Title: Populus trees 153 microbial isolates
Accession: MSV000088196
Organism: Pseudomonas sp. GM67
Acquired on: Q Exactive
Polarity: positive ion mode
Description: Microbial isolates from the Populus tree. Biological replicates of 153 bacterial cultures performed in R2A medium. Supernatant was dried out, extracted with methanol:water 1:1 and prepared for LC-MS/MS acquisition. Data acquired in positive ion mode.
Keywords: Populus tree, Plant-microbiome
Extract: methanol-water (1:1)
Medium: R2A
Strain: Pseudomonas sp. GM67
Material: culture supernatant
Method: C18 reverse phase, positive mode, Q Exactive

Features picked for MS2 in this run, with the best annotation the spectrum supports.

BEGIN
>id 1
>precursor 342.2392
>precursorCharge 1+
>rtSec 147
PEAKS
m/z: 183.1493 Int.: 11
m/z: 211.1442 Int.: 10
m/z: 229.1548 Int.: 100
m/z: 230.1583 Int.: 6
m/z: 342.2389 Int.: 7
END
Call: [M+H]+ of C17H31N3O4: diprotin A, CCC(C)C(N)C(=O)N1CCCC1C(=O)NC(C(=O)O)C(C)CC, or an isomer much like it. (p = 0.95).
Structure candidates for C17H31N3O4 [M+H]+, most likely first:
diprotin A, CCC(C)C(N)C(=O)N1CCCC1C(=O)NC(C(=O)O)C(C)CC (34%)
Ile-Pro-Leu, CCC(C)C(N)C(=O)N1CCCC1C(=O)NC(CC(C)C)C(=O)O (6%)
Leu-Pro-Ile, CCC(C)C(NC(=O)C1CCCN1C(=O)C(N)CC(C)C)C(=O)O (5%)
not listed (55%)
Peaks:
m/z 183.1493 C10H19N2O+
m/z 211.1442 C11H19N2O2+
m/z 229.1548 C11H21N2O3+
m/z 342.2389 C17H32N3O4+ (precursor)

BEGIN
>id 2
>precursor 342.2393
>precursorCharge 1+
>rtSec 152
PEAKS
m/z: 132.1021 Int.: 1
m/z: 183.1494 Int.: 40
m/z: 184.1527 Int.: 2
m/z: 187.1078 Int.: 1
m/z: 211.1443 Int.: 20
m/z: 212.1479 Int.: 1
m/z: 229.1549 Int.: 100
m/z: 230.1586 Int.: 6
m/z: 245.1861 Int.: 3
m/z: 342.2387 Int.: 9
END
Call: [M+H]+ of C17H31N3O4: diprotin A, CCC(C)C(N)C(=O)N1CCCC1C(=O)NC(C(=O)O)C(C)CC, or an isomer much like it. (p = 0.97).
Structure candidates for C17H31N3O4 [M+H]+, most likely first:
diprotin A, CCC(C)C(N)C(=O)N1CCCC1C(=O)NC(C(=O)O)C(C)CC (20%)
Leu-Pro-Ile, CCC(C)C(NC(=O)C1CCCN1C(=O)C(N)CC(C)C)C(=O)O (7%)
Ile-Pro-Leu, CCC(C)C(N)C(=O)N1CCCC1C(=O)NC(CC(C)C)C(=O)O (6%)
Leu-Pro-Leu, CC(C)CC(N)C(=O)N1CCCC1C(=O)NC(CC(C)C)C(=O)O (5%)
not listed (62%)
Peaks:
m/z 183.1494 C10H19N2O+
m/z 211.1443 C11H19N2O2+
m/z 229.1549 C11H21N2O3+
m/z 342.2387 C17H32N3O4+ (precursor)

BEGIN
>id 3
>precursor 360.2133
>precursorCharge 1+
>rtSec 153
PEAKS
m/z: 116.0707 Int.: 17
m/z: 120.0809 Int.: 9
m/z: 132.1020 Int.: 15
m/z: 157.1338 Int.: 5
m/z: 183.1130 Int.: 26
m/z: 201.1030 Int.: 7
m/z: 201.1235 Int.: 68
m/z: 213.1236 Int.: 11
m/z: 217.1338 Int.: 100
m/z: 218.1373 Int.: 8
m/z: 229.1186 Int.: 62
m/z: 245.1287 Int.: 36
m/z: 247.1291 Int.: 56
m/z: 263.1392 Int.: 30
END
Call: Likely formula C16H29N3O6 ([M+H]+, ion C16H30N3O6+). (p = 0.98).
Peaks:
m/z 116.0707 C5H10NO2+
m/z 120.0809 C8H10N+
m/z 132.1020 C6H14NO2+
m/z 157.1338 C8H17N2O+
m/z 183.1130 C9H15N2O2+
m/z 201.1235 C9H17N2O3+
m/z 213.1236 C10H17N2O3+
m/z 217.1338 C13H17N2O+
m/z 229.1186 C10H17N2O4+
m/z 245.1287 C14H17N2O2+
m/z 247.1291 C10H19N2O5+
m/z 263.1392 C14H19N2O3+ (C2H11NO3 lost)

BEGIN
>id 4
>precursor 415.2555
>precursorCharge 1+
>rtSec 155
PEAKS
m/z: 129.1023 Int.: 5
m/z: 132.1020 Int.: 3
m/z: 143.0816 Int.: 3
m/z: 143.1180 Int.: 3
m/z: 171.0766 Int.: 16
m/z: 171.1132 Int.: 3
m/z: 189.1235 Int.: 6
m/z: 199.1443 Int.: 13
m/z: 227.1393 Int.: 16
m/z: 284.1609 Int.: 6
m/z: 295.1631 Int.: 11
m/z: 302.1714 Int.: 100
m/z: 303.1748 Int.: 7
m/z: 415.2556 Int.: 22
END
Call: Likely formula C19H34N4O6 ([M+H]+, ion C19H35N4O6+). (p = 0.96).
Peaks:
m/z 129.1023 C6H13N2O+
m/z 171.0766 C7H11N2O3+
m/z 189.1235 C8H17N2O3+
m/z 199.1443 C10H19N2O2+
m/z 227.1393 C11H19N2O3+
m/z 284.1609 C13H22N3O4+
m/z 302.1714 C13H24N3O5+
m/z 415.2556 C19H35N4O6+ (precursor)

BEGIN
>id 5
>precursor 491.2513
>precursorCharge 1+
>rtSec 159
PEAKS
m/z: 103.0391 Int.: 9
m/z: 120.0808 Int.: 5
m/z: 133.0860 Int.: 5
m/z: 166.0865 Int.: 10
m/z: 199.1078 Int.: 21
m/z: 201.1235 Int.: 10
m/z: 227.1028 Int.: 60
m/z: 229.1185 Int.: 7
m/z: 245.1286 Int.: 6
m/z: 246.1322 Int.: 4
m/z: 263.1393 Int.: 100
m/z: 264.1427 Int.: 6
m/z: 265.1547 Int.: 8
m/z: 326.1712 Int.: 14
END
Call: Likely formula C24H34N4O7 ([M+H]+, ion C24H35N4O7+). (p = 0.96).
Structure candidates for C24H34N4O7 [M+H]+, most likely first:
CC(C)C(NC(=O)C(CCC(=O)O)NC(=O)C1CCCN1)C(=O)NC(Cc1ccccc1)C(=O)O (in silico) (13%)
not listed (87%)
Peaks:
m/z 103.0391 C4H7O3+
m/z 120.0808 C8H10N+
m/z 166.0865 C9H12NO2+
m/z 199.1078 C9H15N2O3+
m/z 201.1235 C9H17N2O3+
m/z 227.1028 C10H15N2O4+
m/z 229.1185 C10H17N2O4+
m/z 245.1286 C14H17N2O2+
m/z 263.1393 C14H19N2O3+
m/z 265.1547 C14H21N2O3+
m/z 326.1712 C15H24N3O5+

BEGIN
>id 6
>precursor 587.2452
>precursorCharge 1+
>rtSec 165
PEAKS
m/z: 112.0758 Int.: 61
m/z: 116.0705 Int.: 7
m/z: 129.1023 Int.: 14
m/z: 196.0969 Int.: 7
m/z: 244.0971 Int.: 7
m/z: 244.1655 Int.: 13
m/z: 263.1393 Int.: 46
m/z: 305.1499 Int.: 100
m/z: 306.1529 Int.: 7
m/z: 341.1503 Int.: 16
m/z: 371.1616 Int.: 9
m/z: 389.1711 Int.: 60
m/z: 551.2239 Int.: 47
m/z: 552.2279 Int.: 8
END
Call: Likely formula C26H38N2O13 ([M+H]+, ion C26H39N2O13+). (p = 0.92).
Peaks:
m/z 112.0758 C6H10NO+
m/z 116.0705 C5H10NO2+
m/z 129.1023 C6H13N2O+
m/z 196.0969 C10H14NO3+
m/z 244.0971 C14H14NO3+
m/z 263.1393 C14H19N2O3+
m/z 305.1499 C16H21N2O4+
m/z 389.1711 C20H25N2O6+
m/z 551.2239 C26H35N2O11+ (2 H2O lost)

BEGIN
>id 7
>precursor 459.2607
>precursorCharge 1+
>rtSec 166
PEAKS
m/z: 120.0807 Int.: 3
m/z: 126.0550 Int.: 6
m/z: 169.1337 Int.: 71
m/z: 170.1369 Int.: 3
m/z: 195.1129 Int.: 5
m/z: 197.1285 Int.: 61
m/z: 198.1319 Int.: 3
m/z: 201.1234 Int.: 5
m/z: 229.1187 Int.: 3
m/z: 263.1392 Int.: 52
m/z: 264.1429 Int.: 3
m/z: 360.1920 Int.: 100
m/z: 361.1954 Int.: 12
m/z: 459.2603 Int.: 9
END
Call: Likely formula C24H34N4O5 ([M+H]+, ion C24H35N4O5+). (p = 0.98).
Structure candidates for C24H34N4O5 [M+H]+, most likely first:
CC(C)C(N)C(=O)N1CCCC1C(=O)N1CCCC1C(=O)NC(Cc1ccccc1)C(=O)O (in silico) (23%)
not listed (77%)
Peaks:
m/z 126.0550 C6H8NO2+
m/z 169.1337 C9H17N2O+
m/z 195.1129 C10H15N2O2+
m/z 197.1285 C10H17N2O2+
m/z 201.1234 C9H17N2O3+
m/z 263.1392 C14H19N2O3+
m/z 360.1920 C19H26N3O4+ (C5H9NO lost)
m/z 459.2603 C24H35N4O5+ (precursor)

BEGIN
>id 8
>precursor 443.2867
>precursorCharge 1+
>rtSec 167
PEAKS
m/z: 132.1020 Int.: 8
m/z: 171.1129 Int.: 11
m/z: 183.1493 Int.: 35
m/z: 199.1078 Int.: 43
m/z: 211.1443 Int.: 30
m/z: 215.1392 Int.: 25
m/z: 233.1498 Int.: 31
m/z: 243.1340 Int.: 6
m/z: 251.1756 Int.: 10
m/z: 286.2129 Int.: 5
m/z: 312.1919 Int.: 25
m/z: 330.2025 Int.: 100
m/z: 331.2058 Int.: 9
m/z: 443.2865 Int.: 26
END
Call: Likely formula C21H38N4O6 ([M+H]+, ion C21H39N4O6+). (p = 1.00).
Peaks:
m/z 132.1020 C6H14NO2+
m/z 171.1129 C8H15N2O2+
m/z 183.1493 C10H19N2O+
m/z 199.1078 C9H15N2O3+
m/z 211.1443 C11H19N2O2+
m/z 215.1392 C10H19N2O3+
m/z 233.1498 C10H21N2O4+
m/z 243.1340 C11H19N2O4+
m/z 251.1756 C14H23N2O2+
m/z 286.2129 C14H28N3O3+
m/z 312.1919 C15H26N3O4+
m/z 330.2025 C15H28N3O5+
m/z 443.2865 C21H39N4O6+ (precursor)

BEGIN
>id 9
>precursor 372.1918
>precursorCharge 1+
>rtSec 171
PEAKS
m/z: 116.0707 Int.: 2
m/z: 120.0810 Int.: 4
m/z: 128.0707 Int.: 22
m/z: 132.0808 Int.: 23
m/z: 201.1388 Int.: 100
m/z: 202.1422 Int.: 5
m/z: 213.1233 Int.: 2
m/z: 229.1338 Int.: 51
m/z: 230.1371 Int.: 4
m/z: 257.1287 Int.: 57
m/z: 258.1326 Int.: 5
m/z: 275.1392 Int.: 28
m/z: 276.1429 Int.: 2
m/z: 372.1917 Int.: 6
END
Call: Likely formula C20H25N3O4 ([M+H]+, ion C20H26N3O4+). Likely class: Carboxylic acids and derivatives. (p = 0.98).
Peaks:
m/z 128.0707 C6H10NO2+
m/z 132.0808 C9H10N+
m/z 201.1388 C13H17N2+
m/z 229.1338 C14H17N2O+
m/z 257.1287 C15H17N2O2+
m/z 275.1392 C15H19N2O3+ (C5H7NO lost)
m/z 372.1917 C20H26N3O4+ (precursor)

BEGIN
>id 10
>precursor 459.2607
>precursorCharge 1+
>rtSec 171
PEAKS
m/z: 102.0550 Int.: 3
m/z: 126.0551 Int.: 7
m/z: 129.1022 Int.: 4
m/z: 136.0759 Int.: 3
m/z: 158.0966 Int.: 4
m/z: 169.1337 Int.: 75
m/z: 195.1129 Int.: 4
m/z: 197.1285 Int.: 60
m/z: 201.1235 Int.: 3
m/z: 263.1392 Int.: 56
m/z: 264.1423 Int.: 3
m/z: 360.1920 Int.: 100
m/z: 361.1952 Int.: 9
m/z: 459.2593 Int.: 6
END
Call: Likely formula C24H34N4O5 ([M+H]+, ion C24H35N4O5+). (p = 0.98).
Structure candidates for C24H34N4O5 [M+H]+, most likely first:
CC(C)C(N)C(=O)N1CCCC1C(=O)N1CCCC1C(=O)NC(Cc1ccccc1)C(=O)O (in silico) (23%)
not listed (77%)
Peaks:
m/z 126.0551 C6H8NO2+
m/z 129.1022 C6H13N2O+
m/z 169.1337 C9H17N2O+
m/z 197.1285 C10H17N2O2+
m/z 263.1392 C14H19N2O3+
m/z 360.1920 C19H26N3O4+ (C5H9NO lost)
m/z 459.2593 C24H35N4O5+ (precursor)

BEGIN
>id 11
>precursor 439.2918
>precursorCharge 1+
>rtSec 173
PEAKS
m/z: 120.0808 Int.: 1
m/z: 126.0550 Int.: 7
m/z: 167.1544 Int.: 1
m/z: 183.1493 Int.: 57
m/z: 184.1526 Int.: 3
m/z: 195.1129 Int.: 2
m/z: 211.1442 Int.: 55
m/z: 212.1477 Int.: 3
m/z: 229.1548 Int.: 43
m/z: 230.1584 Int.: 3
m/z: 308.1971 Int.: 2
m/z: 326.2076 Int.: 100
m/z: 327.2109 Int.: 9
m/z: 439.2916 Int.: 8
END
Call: Likely formula C22H38N4O5 ([M+H]+, ion C22H39N4O5+). Likely class: Polypeptides. (p = 1.00).
Structure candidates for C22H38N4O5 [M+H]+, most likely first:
CC(C)CC(N)C(=O)N1CCCC1C(=O)N1CCCC1C(=O)NC(CC(C)C)C(=O)O (9%)
CCC(C)C(N)C(=O)N1CCCC1C(=O)N1CCCC1C(=O)NC(CC(C)C)C(=O)O (in silico) (7%)
CCC(C)C(NC(=O)C1CCCN1C(=O)C1CCCN1C(=O)C(N)CC(C)C)C(=O)O (in silico) (4%)
CCC(C)C(N)C(=O)N1CCCC1C(=O)N1CCCC1C(=O)NC(C(=O)O)C(C)CC (in silico) (4%)
not listed (76%)
Peaks:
m/z 126.0550 C6H8NO2+
m/z 183.1493 C10H19N2O+
m/z 211.1442 C11H19N2O2+
m/z 229.1548 C11H21N2O3+
m/z 326.2076 C16H28N3O4+
m/z 439.2916 C22H39N4O5+ (precursor)

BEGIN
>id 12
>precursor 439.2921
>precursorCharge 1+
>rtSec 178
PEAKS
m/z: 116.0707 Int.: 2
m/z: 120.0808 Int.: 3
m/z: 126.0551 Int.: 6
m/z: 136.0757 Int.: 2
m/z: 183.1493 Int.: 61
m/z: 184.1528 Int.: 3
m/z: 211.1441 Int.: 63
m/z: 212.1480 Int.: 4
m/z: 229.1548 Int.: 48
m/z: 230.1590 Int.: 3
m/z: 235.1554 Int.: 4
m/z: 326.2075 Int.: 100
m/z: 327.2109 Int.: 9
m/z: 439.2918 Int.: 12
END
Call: Likely formula C22H38N4O5 ([M+H]+, ion C22H39N4O5+). (p = 1.00).
Structure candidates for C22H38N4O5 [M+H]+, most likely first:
CC(C)CC(N)C(=O)N1CCCC1C(=O)N1CCCC1C(=O)NC(CC(C)C)C(=O)O (9%)
CCC(C)C(N)C(=O)N1CCCC1C(=O)N1CCCC1C(=O)NC(CC(C)C)C(=O)O (in silico) (7%)
CCC(C)C(NC(=O)C1CCCN1C(=O)C1CCCN1C(=O)C(N)CC(C)C)C(=O)O (in silico) (4%)
CCC(C)C(N)C(=O)N1CCCC1C(=O)N1CCCC1C(=O)NC(C(=O)O)C(C)CC (in silico) (4%)
not listed (76%)
Peaks:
m/z 126.0551 C6H8NO2+
m/z 183.1493 C10H19N2O+
m/z 211.1441 C11H19N2O2+
m/z 229.1548 C11H21N2O3+
m/z 235.1554 C12H19N4O+
m/z 326.2075 C16H28N3O4+
m/z 439.2918 C22H39N4O5+ (precursor)

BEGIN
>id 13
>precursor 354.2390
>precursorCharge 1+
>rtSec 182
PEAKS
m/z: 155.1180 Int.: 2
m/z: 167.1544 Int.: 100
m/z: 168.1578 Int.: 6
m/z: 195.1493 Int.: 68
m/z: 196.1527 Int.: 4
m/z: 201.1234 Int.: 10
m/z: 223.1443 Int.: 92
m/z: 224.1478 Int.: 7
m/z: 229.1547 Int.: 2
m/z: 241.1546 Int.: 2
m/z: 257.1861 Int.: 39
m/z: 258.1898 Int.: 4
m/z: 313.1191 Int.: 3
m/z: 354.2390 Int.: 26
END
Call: Likely formula C18H31N3O4 ([M+H]+, ion C18H32N3O4+). Likely class: Carboxylic acids and derivatives. (p = 0.92).
Peaks:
m/z 167.1544 C10H19N2+
m/z 195.1493 C11H19N2O+
m/z 201.1234 C9H17N2O3+
m/z 223.1443 C12H19N2O2+
m/z 257.1861 C13H25N2O3+ (C5H7NO lost)
m/z 354.2390 C18H32N3O4+ (precursor)

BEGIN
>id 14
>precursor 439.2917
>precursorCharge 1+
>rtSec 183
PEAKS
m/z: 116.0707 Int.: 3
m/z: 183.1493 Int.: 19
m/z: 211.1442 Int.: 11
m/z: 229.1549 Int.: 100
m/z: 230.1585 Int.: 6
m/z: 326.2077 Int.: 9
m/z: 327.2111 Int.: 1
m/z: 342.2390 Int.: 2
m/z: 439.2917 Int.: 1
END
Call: Likely formula C22H38N4O5 ([M+H]+, ion C22H39N4O5+). (p = 0.97).
Structure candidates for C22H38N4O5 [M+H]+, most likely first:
CC(C)CC(N)C(=O)N1CCCC1C(=O)N1CCCC1C(=O)NC(CC(C)C)C(=O)O (13%)
CCC(C)C(N)C(=O)N1CCCC1C(=O)N1CCCC1C(=O)NC(CC(C)C)C(=O)O (in silico) (6%)
CCC(C)C(N)C(=O)N1CCCC1C(=O)N1CCCC1C(=O)NC(C(=O)O)C(C)CC (in silico) (5%)
CCC(C)C(NC(=O)C1CCCN1C(=O)C1CCCN1C(=O)C(N)CC(C)C)C(=O)O (in silico) (4%)
not listed (72%)
Peaks:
m/z 183.1493 C10H19N2O+
m/z 211.1442 C11H19N2O2+
m/z 229.1549 C11H21N2O3+
m/z 326.2077 C16H28N3O4+
m/z 439.2917 C22H39N4O5+ (precursor)

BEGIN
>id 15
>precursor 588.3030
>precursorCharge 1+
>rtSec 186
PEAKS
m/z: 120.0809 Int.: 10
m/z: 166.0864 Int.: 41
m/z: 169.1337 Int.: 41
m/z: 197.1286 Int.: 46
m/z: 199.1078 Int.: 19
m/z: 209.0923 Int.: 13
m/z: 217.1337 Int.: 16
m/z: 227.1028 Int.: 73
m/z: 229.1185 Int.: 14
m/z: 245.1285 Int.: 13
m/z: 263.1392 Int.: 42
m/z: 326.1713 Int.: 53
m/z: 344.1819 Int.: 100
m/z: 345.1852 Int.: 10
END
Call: Likely formula C29H41N5O8 ([M+H]+, ion C29H42N5O8+). (p = 1.00).
Peaks:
m/z 120.0809 C8H10N+
m/z 166.0864 C9H12NO2+
m/z 169.1337 C9H17N2O+
m/z 197.1286 C10H17N2O2+
m/z 199.1078 C9H15N2O3+
m/z 209.0923 C10H13N2O3+
m/z 217.1337 C13H17N2O+
m/z 227.1028 C10H15N2O4+
m/z 229.1185 C10H17N2O4+
m/z 245.1285 C14H17N2O2+
m/z 263.1392 C14H19N2O3+
m/z 326.1713 C15H24N3O5+
m/z 344.1819 C15H26N3O6+

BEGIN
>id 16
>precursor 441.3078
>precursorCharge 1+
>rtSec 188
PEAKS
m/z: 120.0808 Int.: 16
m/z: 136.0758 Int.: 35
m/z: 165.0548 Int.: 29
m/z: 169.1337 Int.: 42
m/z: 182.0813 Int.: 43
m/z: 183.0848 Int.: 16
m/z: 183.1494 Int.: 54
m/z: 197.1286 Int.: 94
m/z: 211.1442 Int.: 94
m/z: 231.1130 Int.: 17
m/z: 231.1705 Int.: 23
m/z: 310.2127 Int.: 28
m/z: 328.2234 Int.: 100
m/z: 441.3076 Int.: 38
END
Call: Likely formula C22H40N4O5 ([M+H]+, ion C22H41N4O5+). (p = 0.97).
Peaks:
m/z 120.0808 C8H10N+
m/z 136.0758 C8H10NO+
m/z 165.0548 C9H9O3+
m/z 169.1337 C9H17N2O+
m/z 182.0813 C9H12NO3+
m/z 183.1494 C10H19N2O+
m/z 197.1286 C10H17N2O2+
m/z 211.1442 C11H19N2O2+
m/z 231.1130 C13H15N2O2+
m/z 231.1705 C11H23N2O3+
m/z 310.2127 C16H28N3O3+
m/z 328.2234 C16H30N3O4+
m/z 441.3076 C22H41N4O5+ (precursor)

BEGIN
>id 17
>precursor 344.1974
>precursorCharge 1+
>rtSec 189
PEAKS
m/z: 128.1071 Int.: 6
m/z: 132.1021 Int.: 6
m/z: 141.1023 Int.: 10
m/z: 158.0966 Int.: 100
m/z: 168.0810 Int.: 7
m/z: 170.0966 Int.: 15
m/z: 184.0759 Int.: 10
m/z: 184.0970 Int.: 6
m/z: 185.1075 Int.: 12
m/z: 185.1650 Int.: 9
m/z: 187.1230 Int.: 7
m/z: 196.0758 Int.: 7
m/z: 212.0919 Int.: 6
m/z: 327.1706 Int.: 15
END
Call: Likely formula C19H25N3O3 ([M+H]+, ion C19H26N3O3+). (p = 0.98).
Structure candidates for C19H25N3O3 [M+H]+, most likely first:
CCC(C)C(NC(=O)C1Cc2c([nH]c3ccccc23)C(C)N1)C(=O)O (in silico) (11%)
CC(C)CC(NC(=O)C1Cc2c([nH]c3ccccc23)C(C)N1)C(=O)O (in silico) (3%)
not listed (86%)
Peaks:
m/z 128.1071 C7H14NO+
m/z 132.1021 C6H14NO2+
m/z 141.1023 C7H13N2O+
m/z 158.0966 C11H12N+
m/z 168.0810 C12H10N+
m/z 170.0966 C12H12N+
m/z 184.0759 C12H10NO+
m/z 184.0970 C9H14NO3+
m/z 185.1075 C12H13N2+
m/z 185.1650 C10H21N2O+
m/z 187.1230 C12H15N2+
m/z 196.0758 C13H10NO+
m/z 327.1706 C19H23N2O3+ (NH3 lost)

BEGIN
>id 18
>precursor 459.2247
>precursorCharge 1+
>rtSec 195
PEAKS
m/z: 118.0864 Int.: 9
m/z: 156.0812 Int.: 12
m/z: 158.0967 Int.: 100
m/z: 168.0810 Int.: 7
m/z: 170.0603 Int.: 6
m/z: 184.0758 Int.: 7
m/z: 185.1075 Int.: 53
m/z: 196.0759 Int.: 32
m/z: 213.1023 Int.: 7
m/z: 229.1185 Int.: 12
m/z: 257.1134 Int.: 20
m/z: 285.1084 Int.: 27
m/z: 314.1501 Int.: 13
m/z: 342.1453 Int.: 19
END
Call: Likely formula C23H30N4O6 ([M+H]+, ion C23H31N4O6+). (p = 1.00).
Peaks:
m/z 118.0864 C5H12NO2+
m/z 156.0812 C11H10N+
m/z 158.0967 C11H12N+
m/z 168.0810 C12H10N+
m/z 170.0603 C11H8NO+
m/z 184.0758 C12H10NO+
m/z 185.1075 C12H13N2+
m/z 196.0759 C13H10NO+
m/z 213.1023 C13H13N2O+
m/z 229.1185 C10H17N2O4+
m/z 257.1134 C11H17N2O5+
m/z 285.1084 C12H17N2O6+
m/z 314.1501 C17H20N3O3+
m/z 342.1453 C18H20N3O4+

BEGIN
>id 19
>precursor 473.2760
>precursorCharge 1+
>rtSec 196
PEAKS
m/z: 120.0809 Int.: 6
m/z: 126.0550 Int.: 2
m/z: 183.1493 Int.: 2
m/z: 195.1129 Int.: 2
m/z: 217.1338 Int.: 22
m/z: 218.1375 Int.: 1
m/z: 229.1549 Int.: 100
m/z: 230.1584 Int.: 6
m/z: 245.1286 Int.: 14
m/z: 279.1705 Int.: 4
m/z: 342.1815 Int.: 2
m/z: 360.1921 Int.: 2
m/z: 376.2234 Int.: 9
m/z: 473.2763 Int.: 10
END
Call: Likely formula C25H36N4O5 ([M+H]+, ion C25H37N4O5+). (p = 1.00).
Structure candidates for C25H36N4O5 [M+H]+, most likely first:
CCC(C)C(NC(=O)C1CCCN1C(=O)C(Cc1ccccc1)NC(=O)C1CCCN1)C(=O)O (in silico) (19%)
CC(C)CC(NC(=O)C1CCCN1C(=O)C(Cc1ccccc1)NC(=O)C1CCCN1)C(=O)O (in silico) (3%)
not listed (78%)
Peaks:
m/z 120.0809 C8H10N+
m/z 217.1338 C13H17N2O+
m/z 229.1549 C11H21N2O3+
m/z 245.1286 C14H17N2O2+
m/z 279.1705 C15H23N2O3+
m/z 376.2234 C20H30N3O4+ (C5H7NO lost)
m/z 473.2763 C25H37N4O5+ (precursor)

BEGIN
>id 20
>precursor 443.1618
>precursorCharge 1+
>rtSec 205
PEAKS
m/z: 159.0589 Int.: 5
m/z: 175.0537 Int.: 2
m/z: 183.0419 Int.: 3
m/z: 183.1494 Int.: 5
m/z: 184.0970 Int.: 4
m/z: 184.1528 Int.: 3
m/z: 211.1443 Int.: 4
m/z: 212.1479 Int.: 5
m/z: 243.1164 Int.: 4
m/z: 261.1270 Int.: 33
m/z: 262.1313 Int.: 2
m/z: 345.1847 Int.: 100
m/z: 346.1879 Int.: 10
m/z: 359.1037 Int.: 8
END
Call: Likely formula C16H31N2O8PS ([M+H]+, ion C16H32N2O8PS+). Likely class: Carboxylic acids and derivatives. (p = 0.92).
Structure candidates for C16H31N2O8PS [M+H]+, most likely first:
CCCCC(=O)SCCNC(=O)CCNC(=O)C(O)C(C)(C)COP(=O)(O)O (in silico) (13%)
CC(C)CC(=O)SCCNC(=O)CCNC(=O)C(O)C(C)(C)COP(=O)(O)O (in silico) (6%)
not listed (81%)
Peaks:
m/z 159.0589 C6H11N2OS+
m/z 183.1494 C10H19N2O+
m/z 211.1443 C11H19N2O2+
m/z 212.1479 C12H22NS+
m/z 261.1270 C11H21N2O3S+
m/z 345.1847 C16H29N2O4S+ (H3PO4 lost)
m/z 359.1037 C11H24N2O7PS+ (C5H8O lost)

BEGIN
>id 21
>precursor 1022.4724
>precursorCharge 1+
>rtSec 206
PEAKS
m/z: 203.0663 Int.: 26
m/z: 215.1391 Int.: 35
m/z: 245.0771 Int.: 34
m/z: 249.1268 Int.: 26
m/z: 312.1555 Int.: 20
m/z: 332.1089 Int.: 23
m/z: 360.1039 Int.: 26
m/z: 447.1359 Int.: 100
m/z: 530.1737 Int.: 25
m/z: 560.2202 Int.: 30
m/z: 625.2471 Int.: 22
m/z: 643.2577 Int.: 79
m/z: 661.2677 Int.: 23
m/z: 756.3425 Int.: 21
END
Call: Unassigned.

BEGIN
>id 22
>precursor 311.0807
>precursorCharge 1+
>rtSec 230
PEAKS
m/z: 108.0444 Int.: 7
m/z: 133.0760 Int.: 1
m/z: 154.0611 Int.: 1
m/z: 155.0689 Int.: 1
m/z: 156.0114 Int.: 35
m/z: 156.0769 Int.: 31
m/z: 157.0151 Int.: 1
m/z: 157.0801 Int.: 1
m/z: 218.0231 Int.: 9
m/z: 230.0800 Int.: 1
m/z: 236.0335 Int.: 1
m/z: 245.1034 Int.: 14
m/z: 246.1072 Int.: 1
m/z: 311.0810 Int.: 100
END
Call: [M+H]+ of Sulfadimethoxine (C12H14N4O4S); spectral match. COc1cc(NS(=O)(=O)c2ccc(N)cc2)nc(OC)n1.
Peaks:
m/z 108.0444 C6H6NO+
m/z 156.0114 C6H6NO2S+
m/z 156.0769 C6H10N3O2+
m/z 218.0231 C6H8N3O4S+ (C6H7N lost)
m/z 245.1034 C12H13N4O2+ (H2O2S lost)
m/z 311.0810 C12H15N4O4S+ (precursor)

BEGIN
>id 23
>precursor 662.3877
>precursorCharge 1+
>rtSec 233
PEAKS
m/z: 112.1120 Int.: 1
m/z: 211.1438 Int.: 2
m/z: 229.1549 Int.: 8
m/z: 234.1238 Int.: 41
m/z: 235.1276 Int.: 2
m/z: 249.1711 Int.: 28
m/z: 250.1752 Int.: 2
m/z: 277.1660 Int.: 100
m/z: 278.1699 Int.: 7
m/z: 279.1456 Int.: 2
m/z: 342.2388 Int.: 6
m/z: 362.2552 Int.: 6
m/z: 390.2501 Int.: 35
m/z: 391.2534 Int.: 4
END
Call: No annotation.

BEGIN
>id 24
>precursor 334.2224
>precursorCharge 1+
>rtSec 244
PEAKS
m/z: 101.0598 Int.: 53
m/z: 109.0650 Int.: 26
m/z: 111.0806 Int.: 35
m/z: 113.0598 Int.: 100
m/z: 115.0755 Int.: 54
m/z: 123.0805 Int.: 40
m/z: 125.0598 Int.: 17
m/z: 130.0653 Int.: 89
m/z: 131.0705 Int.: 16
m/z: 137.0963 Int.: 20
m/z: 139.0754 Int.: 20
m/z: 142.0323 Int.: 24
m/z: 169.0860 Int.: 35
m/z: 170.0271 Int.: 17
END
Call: Composition C16H32NO6+; not identified further. (p = 0.90).
Peaks:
m/z 101.0598 C5H9O2+
m/z 109.0650 C7H9O+
m/z 111.0806 C7H11O+
m/z 113.0598 C6H9O2+
m/z 115.0755 C6H11O2+
m/z 123.0805 C8H11O+
m/z 125.0598 C7H9O2+
m/z 137.0963 C9H13O+
m/z 139.0754 C8H11O2+
m/z 169.0860 C9H13O3+

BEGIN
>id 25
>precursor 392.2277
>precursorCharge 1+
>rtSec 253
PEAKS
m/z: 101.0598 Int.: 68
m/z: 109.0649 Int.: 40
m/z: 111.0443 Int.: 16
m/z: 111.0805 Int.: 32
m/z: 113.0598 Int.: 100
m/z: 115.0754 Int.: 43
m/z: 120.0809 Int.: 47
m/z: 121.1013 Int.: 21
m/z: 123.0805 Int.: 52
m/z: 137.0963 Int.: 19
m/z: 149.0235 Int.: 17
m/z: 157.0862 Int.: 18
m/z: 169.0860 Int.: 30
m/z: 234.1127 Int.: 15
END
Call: Composition C18H34NO8+; not identified further. (p = 0.97).
Peaks:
m/z 101.0598 C5H9O2+
m/z 109.0649 C7H9O+
m/z 111.0443 C6H7O2+
m/z 111.0805 C7H11O+
m/z 113.0598 C6H9O2+
m/z 115.0754 C6H11O2+
m/z 121.1013 C9H13+
m/z 123.0805 C8H11O+
m/z 137.0963 C9H13O+
m/z 149.0235 C8H5O3+
m/z 157.0862 C8H13O3+
m/z 169.0860 C9H13O3+

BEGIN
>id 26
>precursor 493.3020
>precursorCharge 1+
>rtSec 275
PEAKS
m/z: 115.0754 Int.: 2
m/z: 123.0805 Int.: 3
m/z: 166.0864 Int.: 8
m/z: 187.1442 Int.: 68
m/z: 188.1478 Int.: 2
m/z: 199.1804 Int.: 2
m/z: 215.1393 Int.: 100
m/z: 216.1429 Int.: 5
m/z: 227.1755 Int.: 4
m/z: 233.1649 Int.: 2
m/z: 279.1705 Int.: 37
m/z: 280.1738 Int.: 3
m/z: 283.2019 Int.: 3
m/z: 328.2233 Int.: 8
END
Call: Likely formula C25H40N4O6 ([M+H]+, ion C25H41N4O6+). (p = 0.99).
Peaks:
m/z 166.0864 C9H12NO2+
m/z 187.1442 C9H19N2O2+
m/z 215.1393 C10H19N2O3+
m/z 227.1755 C12H23N2O2+
m/z 279.1705 C15H23N2O3+
m/z 328.2233 C16H30N3O4+

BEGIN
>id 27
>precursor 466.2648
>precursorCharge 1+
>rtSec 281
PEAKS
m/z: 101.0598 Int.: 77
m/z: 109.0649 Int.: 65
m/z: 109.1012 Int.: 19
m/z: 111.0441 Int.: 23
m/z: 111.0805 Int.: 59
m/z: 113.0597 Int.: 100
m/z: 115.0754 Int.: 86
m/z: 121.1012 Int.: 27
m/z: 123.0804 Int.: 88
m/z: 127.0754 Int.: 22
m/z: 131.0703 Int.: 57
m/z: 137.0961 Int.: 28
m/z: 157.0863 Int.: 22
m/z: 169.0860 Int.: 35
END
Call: Likely formula C21H36O10 ([M+NH4]+, ion C21H40NO10+). (p = 0.90).
Peaks:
m/z 101.0598 C5H9O2+
m/z 109.0649 C7H9O+
m/z 109.1012 C8H13+
m/z 111.0441 C6H7O2+
m/z 111.0805 C7H11O+
m/z 113.0597 C6H9O2+
m/z 115.0754 C6H11O2+
m/z 121.1012 C9H13+
m/z 123.0804 C8H11O+
m/z 127.0754 C7H11O2+
m/z 131.0703 C6H11O3+
m/z 137.0961 C9H13O+
m/z 157.0863 C8H13O3+
m/z 169.0860 C9H13O3+

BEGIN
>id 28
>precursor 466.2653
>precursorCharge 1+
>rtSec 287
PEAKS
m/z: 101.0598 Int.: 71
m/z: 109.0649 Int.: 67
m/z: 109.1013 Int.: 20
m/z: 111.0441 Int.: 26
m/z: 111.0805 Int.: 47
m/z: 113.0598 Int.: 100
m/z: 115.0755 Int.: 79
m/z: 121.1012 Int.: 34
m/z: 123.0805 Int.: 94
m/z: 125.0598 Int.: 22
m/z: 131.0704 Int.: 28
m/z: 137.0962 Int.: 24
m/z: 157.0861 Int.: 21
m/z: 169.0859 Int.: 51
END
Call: Likely formula C21H36O10 ([M+NH4]+, ion C21H40NO10+). (p = 0.90).
Peaks:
m/z 101.0598 C5H9O2+
m/z 109.0649 C7H9O+
m/z 109.1013 C8H13+
m/z 111.0441 C6H7O2+
m/z 111.0805 C7H11O+
m/z 113.0598 C6H9O2+
m/z 115.0755 C6H11O2+
m/z 121.1012 C9H13+
m/z 123.0805 C8H11O+
m/z 125.0598 C7H9O2+
m/z 131.0704 C6H11O3+
m/z 137.0962 C9H13O+
m/z 157.0861 C8H13O3+
m/z 169.0859 C9H13O3+

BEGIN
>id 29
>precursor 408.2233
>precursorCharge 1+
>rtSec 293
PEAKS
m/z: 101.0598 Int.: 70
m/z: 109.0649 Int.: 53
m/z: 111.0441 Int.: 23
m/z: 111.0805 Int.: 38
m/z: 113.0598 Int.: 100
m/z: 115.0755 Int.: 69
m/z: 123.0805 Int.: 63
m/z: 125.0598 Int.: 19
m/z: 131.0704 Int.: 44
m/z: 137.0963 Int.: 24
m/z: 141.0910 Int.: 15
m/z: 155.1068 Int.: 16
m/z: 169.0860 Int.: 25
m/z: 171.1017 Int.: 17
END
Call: Composition C19H30N5O5+; not identified further. May be an in-source fragment. (p = 0.92).
Peaks:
m/z 101.0598 C5H9O2+
m/z 109.0649 C7H9O+
m/z 111.0441 C6H7O2+
m/z 111.0805 C7H11O+
m/z 113.0598 C6H9O2+
m/z 115.0755 C6H11O2+
m/z 123.0805 C8H11O+
m/z 125.0598 C7H9O2+
m/z 131.0704 C6H11O3+
m/z 137.0963 C9H13O+
m/z 141.0910 C8H13O2+
m/z 155.1068 C9H15O2+
m/z 169.0860 C9H13O3+
m/z 171.1017 C9H15O3+

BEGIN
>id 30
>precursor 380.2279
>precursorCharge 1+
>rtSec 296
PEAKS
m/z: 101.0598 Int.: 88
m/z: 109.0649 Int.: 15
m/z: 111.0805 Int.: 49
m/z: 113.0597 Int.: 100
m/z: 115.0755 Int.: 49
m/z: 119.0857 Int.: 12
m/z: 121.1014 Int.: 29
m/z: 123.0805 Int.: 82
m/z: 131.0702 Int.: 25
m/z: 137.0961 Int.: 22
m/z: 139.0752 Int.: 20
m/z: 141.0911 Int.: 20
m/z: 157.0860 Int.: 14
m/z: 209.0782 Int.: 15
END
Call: Composition C17H34NO8+; not identified further. May be an in-source fragment. (p = 0.91).
Peaks:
m/z 101.0598 C5H9O2+
m/z 109.0649 C7H9O+
m/z 111.0805 C7H11O+
m/z 113.0597 C6H9O2+
m/z 115.0755 C6H11O2+
m/z 119.0857 C9H11+
m/z 121.1014 C9H13+
m/z 123.0805 C8H11O+
m/z 131.0702 C6H11O3+
m/z 137.0961 C9H13O+
m/z 139.0752 C8H11O2+
m/z 141.0911 C8H13O2+
m/z 157.0860 C8H13O3+

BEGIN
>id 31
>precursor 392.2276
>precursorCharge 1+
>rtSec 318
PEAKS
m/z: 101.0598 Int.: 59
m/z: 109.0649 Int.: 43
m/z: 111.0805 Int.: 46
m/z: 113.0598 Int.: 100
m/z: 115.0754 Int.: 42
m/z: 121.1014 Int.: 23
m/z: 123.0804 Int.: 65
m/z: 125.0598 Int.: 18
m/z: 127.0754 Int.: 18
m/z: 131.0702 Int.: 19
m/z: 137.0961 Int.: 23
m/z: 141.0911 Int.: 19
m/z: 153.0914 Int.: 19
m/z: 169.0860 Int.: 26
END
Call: Likely formula C18H30O8 ([M+NH4]+, ion C18H34NO8+). (p = 0.90).
Peaks:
m/z 101.0598 C5H9O2+
m/z 109.0649 C7H9O+
m/z 111.0805 C7H11O+
m/z 113.0598 C6H9O2+
m/z 115.0754 C6H11O2+
m/z 121.1014 C9H13+
m/z 123.0804 C8H11O+
m/z 125.0598 C7H9O2+
m/z 127.0754 C7H11O2+
m/z 131.0702 C6H11O3+
m/z 137.0961 C9H13O+
m/z 141.0911 C8H13O2+
m/z 153.0914 C9H13O2+
m/z 169.0860 C9H13O3+

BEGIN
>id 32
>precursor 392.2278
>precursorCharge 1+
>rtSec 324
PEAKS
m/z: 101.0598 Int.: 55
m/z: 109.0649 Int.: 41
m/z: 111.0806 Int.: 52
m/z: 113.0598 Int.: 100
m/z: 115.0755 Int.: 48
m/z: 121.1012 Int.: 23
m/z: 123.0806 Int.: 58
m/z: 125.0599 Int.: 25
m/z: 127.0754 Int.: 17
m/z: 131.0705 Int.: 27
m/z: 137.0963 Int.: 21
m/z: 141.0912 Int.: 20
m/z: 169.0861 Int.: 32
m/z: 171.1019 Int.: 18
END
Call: Likely formula C18H30O8 ([M+NH4]+, ion C18H34NO8+). (p = 0.90).
Peaks:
m/z 101.0598 C5H9O2+
m/z 109.0649 C7H9O+
m/z 111.0806 C7H11O+
m/z 113.0598 C6H9O2+
m/z 115.0755 C6H11O2+
m/z 121.1012 C9H13+
m/z 123.0806 C8H11O+
m/z 125.0599 C7H9O2+
m/z 127.0754 C7H11O2+
m/z 131.0705 C6H11O3+
m/z 137.0963 C9H13O+
m/z 141.0912 C8H13O2+
m/z 169.0861 C9H13O3+
m/z 171.1019 C9H15O3+

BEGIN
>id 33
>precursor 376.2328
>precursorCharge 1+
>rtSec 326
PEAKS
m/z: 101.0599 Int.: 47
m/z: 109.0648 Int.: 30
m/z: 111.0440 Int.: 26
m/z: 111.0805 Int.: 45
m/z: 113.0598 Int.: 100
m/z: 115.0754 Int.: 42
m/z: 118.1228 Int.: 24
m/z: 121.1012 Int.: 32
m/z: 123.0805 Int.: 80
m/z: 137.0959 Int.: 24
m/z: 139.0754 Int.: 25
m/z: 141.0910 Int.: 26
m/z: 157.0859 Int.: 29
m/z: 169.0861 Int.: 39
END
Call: Composition C18H34NO7+; not identified further. (p = 0.98).
Peaks:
m/z 101.0599 C5H9O2+
m/z 109.0648 C7H9O+
m/z 111.0440 C6H7O2+
m/z 111.0805 C7H11O+
m/z 113.0598 C6H9O2+
m/z 115.0754 C6H11O2+
m/z 121.1012 C9H13+
m/z 123.0805 C8H11O+
m/z 137.0959 C9H13O+
m/z 139.0754 C8H11O2+
m/z 141.0910 C8H13O2+
m/z 157.0859 C8H13O3+
m/z 169.0861 C9H13O3+
